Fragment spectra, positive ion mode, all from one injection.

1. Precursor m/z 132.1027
moderate | 105.0682; 105.8755; 114.1026; 121.0278
intense | 86.0961 [C5H12N+ loss of CH2O2]; 132.1031 [C6H14NO2+ (precursor)]
Assignment: Likely formula C6H13NO2 ([M+H]+, ion C6H14NO2+). Likely class: Carboxylic acids and derivatives. Elutes at 1.9 min.
Ranked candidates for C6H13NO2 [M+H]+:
- Isoleucine, CCC(C)C(N)C(=O)O 0.26
- Leucine, CC(C)CC(N)C(=O)O 0.05
- not listed 0.69

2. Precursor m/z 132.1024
faint | 88.9794; 97.9869
moderate | 132.1017 [C6H14NO2+ (precursor)]; 113.9629; 101.0060; 112.0380
intense | 86.0969 [C5H12N+ loss of CH2O2]
Assignment: Likely formula C6H13NO2 ([M+H]+, ion C6H14NO2+). Elutes at 3.0 min.
Ranked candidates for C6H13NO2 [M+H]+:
- Isoleucine, CCC(C)C(N)C(=O)O 0.15
- Leucine, CC(C)CC(N)C(=O)O 0.05
- not listed 0.80

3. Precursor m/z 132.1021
faint | 84.9589; 113.9484; 101.0077; 113.0599
moderate | 79.0186; 98.0080; 122.0331; 97.0324; 87.0446 [C4H7O2+ loss of C2H7N]; 113.9650; 104.0564
intense | 86.0961 [C5H12N+ loss of CH2O2]; 132.1060
Assignment: Likely formula C6H13NO2 ([M+H]+, ion C6H14NO2+). Likely class: Carboxylic acids and derivatives. Elutes at 3.6 min.

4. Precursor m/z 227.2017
moderate | 123.1189; 149.1335 [C11H17+ loss of C3H10O2]; 83.0854 [C6H11+ loss of C8H16O2]; 135.1192; 121.1005; 139.1140; 99.0803 [C6H11O+ loss of C8H16O]; 173.1253; 151.0795; 169.1584 [C11H21O+ loss of C3H6O]; 124.1210; 85.0652 [C5H9O+ loss of C9H18O]; 167.1465; 217.0825; 185.9268; 94.0729; 158.0109; 126.1370; 166.9418; 122.0881; 80.0496; 107.0843; 111.9713
intense | 191.1791 [C14H23+ loss of 2 H2O]; 109.1010 [C8H13+ loss of C6H14O2]; 151.1505; 227.2056; 95.0853 [C7H11+ loss of C7H16O2]
Assignment: Ion formula C14H27O2+; adduct and structure open. Elutes at 4.6 min.

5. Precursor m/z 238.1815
faint | 135.9499; 147.9912; 172.0276; 193.0006; 204.9831; 226.9449; 222.1532; 150.0669; 181.0867; 165.9563; 95.0112; 217.1248; 205.0010; 137.0571; 220.9996; 166.0903; 138.1049; 181.0453; 174.9923; 134.9605; 81.0667
moderate | 221.1565; 151.0779; 89.0606; 125.0415; 141.0000; 172.0058
intense | 165.0907 [C10H13O2+ loss of C4H11N]
Assignment: Ion formula C14H24NO2+; adduct and structure open. Elutes at 5.1 min.

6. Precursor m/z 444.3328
faint | 277.2208; 191.1093; 321.2396; 91.0650; 147.0808 [C10H11O+]; 272.1653; 430.2061; 235.1400; 429.0893; 308.9060; 247.0195; 217.1658; 239.1024; 275.2278; 165.0470; 195.0997; 385.3171
moderate | 427.3031; 89.0596; 133.0862; 121.0665; 209.1169 [C12H17O3+]; 177.1156 [C11H15NO+•]; 316.1854; 233.1901 [C16H25O+]; 165.0910 [C10H13O2+]; 428.3144
intense | 315.1818 [C16H27O6+ loss of C8H19N]
Assignment: Ion formula C24H46NO6+; adduct and structure open. Elutes at 5.4 min.
Ranked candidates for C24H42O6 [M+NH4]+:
- CCCCCC(C)(C)c1ccc(OCCOCCOCCOCCOCCO)cc1 0.07
- CCCCC(CCC)OCCOCCOCCOCCOCCOc1ccccc1 0.05
- not listed 0.88

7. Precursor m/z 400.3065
faint | 147.0848; 140.8943; 159.1190; 311.2858; 183.0997; 79.0495; 149.1342; 83.0868; 150.0735; 133.0644; 326.9057; 142.9496; 149.0582; 118.0837; 149.0901; 175.0359; 229.1082; 337.9746; 331.2141; 88.1127; 122.9990
moderate | 383.2903; 165.0949; 121.0639; 89.0590; 133.0881
intense | 271.1534 [C14H23O5+ loss of C8H19N]; 272.1599
Assignment: Ion formula C22H42NO5+; adduct and structure open. Elutes at 5.4 min.

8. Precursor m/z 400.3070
faint | 209.1171 [C12H17O3+ loss of C10H25NO2]; 227.1149; 89.0581; 93.0707 [C7H9+]; 128.0617; 272.1602; 127.0234; 317.2244; 132.9851; 353.2014; 100.0807; 77.0046; 269.1259; 277.2109; 154.9962; 268.0793; 109.0256; 272.1078; 108.9568; 113.1289; 118.0796; 195.0622; 225.0240
moderate | 165.0910 [C10H13O2+]; 121.0632; 383.2759; 133.0870
intense | 271.1553 [C14H23O5+ loss of C8H19N]
Assignment: Ion formula C22H42NO5+; adduct and structure open. Elutes at 5.5 min.

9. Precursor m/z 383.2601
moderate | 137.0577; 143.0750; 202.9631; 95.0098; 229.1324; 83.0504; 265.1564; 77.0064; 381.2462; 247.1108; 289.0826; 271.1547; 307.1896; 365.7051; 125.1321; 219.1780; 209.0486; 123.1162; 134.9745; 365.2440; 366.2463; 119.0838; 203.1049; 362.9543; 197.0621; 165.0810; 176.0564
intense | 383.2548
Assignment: Not annotated. Elutes at 5.6 min.

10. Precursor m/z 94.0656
faint | 75.0247
moderate | 77.0381 [C6H5+ loss of NH3]
intense | 94.0656 [C6H8N+ (precursor)]
Assignment: Ion formula C6H8N+; adduct and structure open. Elutes at 6.3 min.

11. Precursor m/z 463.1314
faint | 192.0014; 248.9851; 284.0285; 265.0156 [C10H8F3O3S+ loss of C13H14N2]; 91.0553; 285.0173; 250.9686; 359.0262
moderate | 300.0631; 191.0013; 207.0345 [C10H9NO2S+•]; 283.0306; 227.0242; 227.0441 [C10H6F3N2O+]; 355.0752; 226.0424; 281.0575; 224.0648; 149.0464; 297.0883; 267.0028; 223.0407; 301.0661; 228.0219
intense | 225.0444; 299.0612 [C16H13NO3S+•]; 223.0652; 209.0113
Assignment: Ion formula C23H22F3N2O3S+; adduct and structure open. Elutes at 6.6 min.

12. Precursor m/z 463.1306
faint | 356.0732 [C20H13F3NS+ loss of C3H9NO3]; 281.0513; 223.0381; 286.0086; 285.0084; 208.0224; 268.9812; 149.0519; 287.0149 [C16H6F3S+ loss of C7H16N2O3]
moderate | 207.0345 [C10H9NO2S+•]; 300.0630; 227.0242; 355.0742 [C16H14F3N2O2S+ loss of C7H8O]; 226.0446; 209.0100; 283.0325; 191.0012; 301.0653; 297.0853; 224.0697; 228.0264; 167.0583; 357.0724; 248.9891; 266.9985
intense | 299.0627 [C16H9F2N2O2+ loss of C7H13FOS]; 225.0437; 223.0648
Assignment: Ion formula C23H22F3N2O3S+; adduct and structure open. Elutes at 6.6 min.

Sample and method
MS platform: maXis
Run details: run type: blank
Title: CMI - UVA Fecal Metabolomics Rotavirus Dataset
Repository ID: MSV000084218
